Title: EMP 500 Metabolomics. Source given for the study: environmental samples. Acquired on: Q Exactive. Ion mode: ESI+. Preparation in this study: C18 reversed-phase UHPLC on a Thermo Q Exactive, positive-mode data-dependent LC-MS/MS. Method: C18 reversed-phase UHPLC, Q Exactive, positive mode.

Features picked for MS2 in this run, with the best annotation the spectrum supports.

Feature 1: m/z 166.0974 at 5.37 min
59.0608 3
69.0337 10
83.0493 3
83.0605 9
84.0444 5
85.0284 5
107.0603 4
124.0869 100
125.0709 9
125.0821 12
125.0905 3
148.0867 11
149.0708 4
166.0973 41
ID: C8H12N3O+; most likely C8H11N3O as [M+H]+. No structure assigned.
Annotated peaks: 166.0973 C8H12N3O+ precursor; 149.0708 C8H9N2O+ (loss of NH3); 148.0867 C8H10N3+ (loss of H2O); 125.0709 C6H9N2O+ (loss of C2H3N); 124.0869 C6H10N3+ (loss of C2H2O); 107.0603 C6H7N2+ (loss of C2H5NO); 84.0444 C4H6NO+ (loss of C4H6N2); 83.0605 C4H7N2+ (loss of C4H5NO); 69.0337 C4H5O+ (loss of C4H7N3)
Chance of each structure for C8H11N3O [M+H]+: N-(2,5-dimethylpyrimidin-4-yl)acetamide, CC(=O)Nc1nc(C)ncc1C (in silico), p=9%; CC(=O)Nc1cnc(C)nc1C (in silico), p=4%; CC(=O)Nc1nc(C)cnc1C (in silico), p=4%; other, p=83%

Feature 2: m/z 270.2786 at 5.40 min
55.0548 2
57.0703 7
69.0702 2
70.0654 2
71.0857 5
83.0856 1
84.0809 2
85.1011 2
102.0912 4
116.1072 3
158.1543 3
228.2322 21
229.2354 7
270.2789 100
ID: C17H36NO+; most likely C17H35NO as [M+H]+. No structure assigned.
Annotated peaks: 270.2789 C17H36NO+ precursor; 228.2322 C14H30NO+ (loss of C3H6); 158.1543 C9H20NO+ (loss of C8H16); 116.1072 C6H14NO+ (loss of C11H22); 102.0912 C5H12NO+ (loss of C12H24); 85.1011 C6H13+ (loss of C11H23NO); 84.0809 C5H10N+ (loss of C12H26O); 83.0856 C6H11+ (loss of C11H25NO); 71.0857 C5H11+ (loss of C12H25NO); 70.0654 C4H8N+; 69.0702 C5H9+; 57.0703 C4H9+; 55.0548 C4H7+

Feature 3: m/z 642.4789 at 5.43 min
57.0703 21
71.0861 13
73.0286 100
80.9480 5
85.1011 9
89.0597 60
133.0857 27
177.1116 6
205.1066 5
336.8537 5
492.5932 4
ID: C32H68NO11+; most likely C32H64O11 as [M+NH4]+. No structure assigned.
Annotated peaks: 205.1066 C9H17O5+; 177.1116 C8H17O4+; 133.0857 C6H13O3+; 89.0597 C4H9O2+; 85.1011 C6H13+; 73.0286 C3H5O2+; 71.0861 C5H11+; 57.0703 C4H9+
Chance of each structure for C32H64O11 [M+NH4]+: CCCCCCCCCCCCCOCCOCCOCCOCCOCCOCCOCCOCCOCCOC=O (in silico), p=5%; CCCCCCCCCCCCCC(=O)OCCOCCOCCOCCOCCOCCOCCOCCOCCO, p=4%; CCCCCCCCCCCCOCCOCCOCCOCCOCCOCCOCCOCCOCCOC(C)=O, p=4%; other, p=87%

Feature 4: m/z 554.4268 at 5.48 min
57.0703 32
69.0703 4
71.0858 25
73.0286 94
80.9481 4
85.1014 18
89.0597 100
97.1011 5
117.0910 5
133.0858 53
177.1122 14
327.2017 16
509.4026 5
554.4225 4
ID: C28H60NO9+; most likely C28H56O9 as [M+NH4]+. No structure assigned.
Annotated peaks: 554.4225 C28H60NO9+ precursor; 509.4026 C27H57O8+ (loss of CH3NO); 327.2017 C14H31O8+; 177.1122 C8H17O4+; 133.0858 C6H13O3+; 117.0910 C6H13O2+; 97.1011 C7H13+; 89.0597 C4H9O2+; 85.1014 C6H13+; 73.0286 C3H5O2+; 71.0858 C5H11+; 69.0703 C5H9+; 57.0703 C4H9+
Chance of each structure for C28H56O9 [M+NH4]+: CCCCCCCCCCCCCC(=O)OCCOCCOCCOCCOCCOCCOCCO, p=25%; other, p=75%

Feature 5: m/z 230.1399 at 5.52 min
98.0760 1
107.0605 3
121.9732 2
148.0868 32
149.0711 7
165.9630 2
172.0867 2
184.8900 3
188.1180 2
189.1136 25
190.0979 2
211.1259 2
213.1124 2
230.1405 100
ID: Composition C12H16N5+; not identified further.
Annotated peaks: 230.1405 C12H16N5+ precursor; 189.1136 C10H13N4+ (loss of C2H3N); 188.1180 C11H14N3+ (loss of CH2N2); 172.0867 C10H10N3+ (loss of C2H6N2); 148.0868 C8H10N3+ (loss of C4H6N2); 107.0605 C6H7N2+ (loss of C6H9N3)

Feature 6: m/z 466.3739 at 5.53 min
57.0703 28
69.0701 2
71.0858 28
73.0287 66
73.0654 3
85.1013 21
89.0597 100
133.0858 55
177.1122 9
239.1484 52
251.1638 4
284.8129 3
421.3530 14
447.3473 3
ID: C24H52NO7+; most likely C24H48O7 as [M+NH4]+. No structure assigned. Class: Carboxylic acids and derivatives.
Annotated peaks: 421.3530 C23H49O6+ (loss of CH3NO); 239.1484 C10H23O6+; 85.1013 C6H13+; 73.0287 C3H5O2+; 71.0858 C5H11+; 57.0703 C4H9+
Chance of each structure for C24H48O7 [M+NH4]+: CCCCCCCCCCCCCC(=O)OCCOCCOCCOCCOCCO, p=7%; CCCCCCCCCCCCCOCCOCCOCCOCCOCCOC=O (in silico), p=7%; CCCCCCCCCCCCOCCOCCOCCOCCOCCOC(C)=O, p=4%; other, p=82%

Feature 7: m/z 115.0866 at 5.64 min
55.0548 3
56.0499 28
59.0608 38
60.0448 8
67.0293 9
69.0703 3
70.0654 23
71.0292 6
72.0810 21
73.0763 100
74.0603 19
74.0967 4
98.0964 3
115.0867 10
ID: C5H11N2O+; most likely C5H10N2O as [M+H]+. No structure assigned.
Annotated peaks: 115.0867 C5H11N2O+ precursor; 74.0603 C3H8NO+ (loss of C2H3N); 73.0763 C3H9N2+ (loss of C2H2O); 72.0810 C4H10N+ (loss of HNCO); 70.0654 C4H8N+ (loss of CH3NO); 67.0293 C3H3N2+ (loss of C2H8O); 60.0448 C2H6NO+ (loss of C3H5N); 59.0608 C2H7N2+ (loss of C3H4O); 56.0499 C3H6N+ (loss of C2H5NO)
Chance of each structure for C5H10N2O [M+H]+: N-(1-aminopropylidene)acetamide, CCC(N)=NC(C)=O, p=6%; N-ethanimidoyl-N-methylacetamide, CC(=N)N(C)C(C)=O, p=5%; other, p=89%

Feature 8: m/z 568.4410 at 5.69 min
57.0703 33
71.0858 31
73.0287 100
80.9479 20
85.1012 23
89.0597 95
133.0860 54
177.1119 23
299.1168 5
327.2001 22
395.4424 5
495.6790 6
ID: C29H62NO9+; most likely C29H58O9 as [M+NH4]+. No structure assigned.
Annotated peaks: 327.2001 C14H31O8+; 177.1119 C8H17O4+; 133.0860 C6H13O3+; 89.0597 C4H9O2+; 85.1012 C6H13+; 73.0287 C3H5O2+; 71.0858 C5H11+; 57.0703 C4H9+

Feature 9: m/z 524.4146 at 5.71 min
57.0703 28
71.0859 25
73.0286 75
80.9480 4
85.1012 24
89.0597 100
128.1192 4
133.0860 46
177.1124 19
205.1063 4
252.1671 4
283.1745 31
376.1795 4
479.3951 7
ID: C27H58NO8+; most likely C27H54O8 as [M+NH4]+. No structure assigned. Class: Carboxylic acids and derivatives.
Annotated peaks: 479.3951 C26H55O7+ (loss of CH3NO); 283.1745 C12H27O7+; 85.1012 C6H13+; 73.0286 C3H5O2+; 71.0859 C5H11+; 57.0703 C4H9+
Chance of each structure for C27H54O8 [M+NH4]+: CCCCCCCCCCCCCCOCCOCCOCCOCCOCCOCCOC=O (in silico), p=14%; other, p=86%

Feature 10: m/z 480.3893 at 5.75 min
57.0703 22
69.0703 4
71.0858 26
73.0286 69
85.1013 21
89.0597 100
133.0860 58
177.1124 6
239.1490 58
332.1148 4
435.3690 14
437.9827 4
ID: Composition C25H54NO7+; not identified further. Class: Carboxylic acids and derivatives.
Annotated peaks: 435.3690 C24H51O6+ (loss of CH3NO); 239.1490 C10H23O6+; 85.1013 C6H13+; 73.0286 C3H5O2+; 71.0858 C5H11+; 57.0703 C4H9+

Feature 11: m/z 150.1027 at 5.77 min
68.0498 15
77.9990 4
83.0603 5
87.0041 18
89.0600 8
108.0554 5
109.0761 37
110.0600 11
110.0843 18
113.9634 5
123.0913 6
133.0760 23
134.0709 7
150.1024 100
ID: Composition C8H12N3+; not identified further.
Annotated peaks: 150.1024 C8H12N3+ precursor; 134.0709 C7H8N3+ (loss of CH4); 133.0760 C8H9N2+ (loss of NH3); 123.0913 C7H11N2+ (loss of HCN); 109.0761 C6H9N2+ (loss of C2H3N); 108.0554 C5H6N3+ (loss of C3H6); 83.0603 C4H7N2+ (loss of C4H5N); 68.0498 C4H6N+ (loss of C4H6N2)

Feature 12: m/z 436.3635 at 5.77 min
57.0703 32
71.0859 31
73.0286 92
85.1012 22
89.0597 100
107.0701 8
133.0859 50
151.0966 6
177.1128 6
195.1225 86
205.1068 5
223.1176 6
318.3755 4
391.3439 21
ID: C23H50NO6+; most likely C23H46O6 as [M+NH4]+. No structure assigned.
Annotated peaks: 223.1176 C9H19O6+; 205.1068 C9H17O5+; 195.1225 C8H19O5+; 151.0966 C6H15O4+; 107.0701 C4H11O3+; 85.1012 C6H13+; 73.0286 C3H5O2+; 71.0859 C5H11+; 57.0703 C4H9+
Chance of each structure for C23H46O6 [M+NH4]+: CCCCCCCCCCCCCCOCCOCCOCCOCCOC=O (in silico), p=21%; other, p=79%

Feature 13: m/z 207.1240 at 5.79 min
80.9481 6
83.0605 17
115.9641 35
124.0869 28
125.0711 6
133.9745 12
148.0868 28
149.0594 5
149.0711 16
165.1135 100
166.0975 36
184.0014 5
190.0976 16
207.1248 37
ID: Composition C10H15N4O+; not identified further.
Annotated peaks: 207.1248 C10H15N4O+ precursor; 190.0976 C10H12N3O+ (loss of NH3); 166.0975 C8H12N3O+ (loss of C2H3N); 165.1135 C8H13N4+ (loss of C2H2O); 149.0711 C8H9N2O+ (loss of C2H6N2); 148.0868 C8H10N3+ (loss of C2H5NO); 125.0711 C6H9N2O+ (loss of C4H6N2); 124.0869 C6H10N3+ (loss of C4H5NO); 83.0605 C4H7N2+ (loss of C6H8N2O)

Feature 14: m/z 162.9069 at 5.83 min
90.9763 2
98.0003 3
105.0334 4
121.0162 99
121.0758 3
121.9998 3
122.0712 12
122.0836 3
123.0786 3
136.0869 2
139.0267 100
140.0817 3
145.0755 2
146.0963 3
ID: Unknown.

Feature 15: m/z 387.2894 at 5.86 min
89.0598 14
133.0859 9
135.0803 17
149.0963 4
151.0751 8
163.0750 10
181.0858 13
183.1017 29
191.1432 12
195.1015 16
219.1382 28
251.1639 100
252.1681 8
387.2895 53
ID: C25H39O3+; most likely C25H38O3 as [M+H]+. No structure assigned.
Annotated peaks: 387.2895 C25H39O3+ precursor; 251.1639 C15H23O3+ (loss of C10H16); 219.1382 C14H19O2+ (loss of C11H20O); 195.1015 C11H15O3+ (loss of C14H24); 191.1432 C13H19O+ (loss of C12H20O2); 183.1017 C10H15O3+; 181.0858 C10H13O3+; 163.0750 C10H11O2+; 151.0751 C9H11O2+; 149.0963 C10H13O+; 135.0803 C9H11O+

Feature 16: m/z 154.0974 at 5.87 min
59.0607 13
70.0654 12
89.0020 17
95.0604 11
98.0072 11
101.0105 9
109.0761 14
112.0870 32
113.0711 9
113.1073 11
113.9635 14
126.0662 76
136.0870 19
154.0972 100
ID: C7H12N3O+; most likely C7H11N3O as [M+H]+. No structure assigned.
Annotated peaks: 154.0972 C7H12N3O+ precursor; 136.0870 C7H10N3+ (loss of H2O); 126.0662 C5H8N3O+ (loss of C2H4); 113.0711 C5H9N2O+ (loss of C2H3N); 112.0870 C5H10N3+ (loss of C2H2O); 109.0761 C6H9N2+ (loss of CH3NO); 95.0604 C5H7N2+ (loss of C2H5NO); 70.0654 C4H8N+ (loss of C3H4N2O); 59.0607 C2H7N2+ (loss of C5H5NO)
Chance of each structure for C7H11N3O [M+H]+: N-Acetylhistamine, CC(=O)NCCc1c[nH]cn1, p=23%; other, p=77%

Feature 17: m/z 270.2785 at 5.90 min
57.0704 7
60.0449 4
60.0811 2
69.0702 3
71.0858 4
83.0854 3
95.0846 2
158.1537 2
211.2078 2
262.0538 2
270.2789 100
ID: Composition C17H36NO+; not identified further.
Annotated peaks: 270.2789 C17H36NO+ precursor; 158.1537 C9H20NO+ (loss of C8H16); 95.0846 C7H11+ (loss of C10H25NO); 83.0854 C6H11+ (loss of C11H25NO); 71.0858 C5H11+ (loss of C12H25NO); 69.0702 C5H9+; 60.0811 C3H10N+; 60.0449 C2H6NO+; 57.0704 C4H9+
Chance of each structure for C17H35NO [M+H]+: Capsi-amide, CC(=O)NCCCCCCCCCCCCC(C)C, p=24%; other, p=76%

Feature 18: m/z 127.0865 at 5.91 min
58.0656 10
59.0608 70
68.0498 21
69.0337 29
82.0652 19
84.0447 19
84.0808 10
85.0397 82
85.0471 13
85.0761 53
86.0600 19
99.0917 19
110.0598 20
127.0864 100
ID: Composition C6H11N2O+; not identified further.
Annotated peaks: 127.0864 C6H11N2O+ precursor; 110.0598 C6H8NO+ (loss of NH3); 99.0917 C5H11N2+ (loss of CO); 86.0600 C4H8NO+ (loss of C2H3N); 85.0761 C4H9N2+ (loss of C2H2O); 85.0397 C3H5N2O+ (loss of C3H6); 84.0808 C5H10N+ (loss of HNCO); 84.0447 C4H6NO+ (loss of C2H5N); 82.0652 C5H8N+ (loss of CH3NO); 69.0337 C4H5O+ (loss of C2H6N2); 68.0498 C4H6N+ (loss of C2H5NO); 59.0608 C2H7N2+ (loss of C4H4O); 58.0656 C3H8N+ (loss of C3H3NO)

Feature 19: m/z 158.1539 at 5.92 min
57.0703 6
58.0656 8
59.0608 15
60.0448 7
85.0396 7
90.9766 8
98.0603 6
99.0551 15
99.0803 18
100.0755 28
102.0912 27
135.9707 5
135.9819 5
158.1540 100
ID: Composition C9H20NO+; not identified further.
Annotated peaks: 158.1540 C9H20NO+ precursor; 102.0912 C5H12NO+ (loss of C4H8); 100.0755 C5H10NO+ (loss of C4H10); 99.0803 C6H11O+ (loss of C3H9N); 60.0448 C2H6NO+ (loss of C7H14); 58.0656 C3H8N+ (loss of C6H12O); 57.0703 C4H9+ (loss of C5H11NO)

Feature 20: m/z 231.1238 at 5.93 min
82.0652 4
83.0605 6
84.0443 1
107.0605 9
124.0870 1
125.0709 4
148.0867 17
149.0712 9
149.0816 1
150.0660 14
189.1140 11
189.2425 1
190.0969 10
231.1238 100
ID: Composition C12H15N4O+; not identified further.
Annotated peaks: 231.1238 C12H15N4O+ precursor; 190.0969 C10H12N3O+ (loss of C2H3N); 189.1140 C10H13N4+ (loss of C2H2O); 150.0660 C7H8N3O+ (loss of C5H7N); 149.0816 C7H9N4+ (loss of C5H6O); 149.0712 C8H9N2O+ (loss of C4H6N2); 148.0867 C8H10N3+ (loss of C4H5NO); 125.0709 C6H9N2O+ (loss of C6H6N2); 124.0870 C6H10N3+ (loss of C6H5NO); 107.0605 C6H7N2+ (loss of C6H8N2O); 84.0443 C4H6NO+ (loss of C8H9N3); 83.0605 C4H7N2+ (loss of C8H8N2O); 82.0652 C5H8N+ (loss of C7H7N3O)
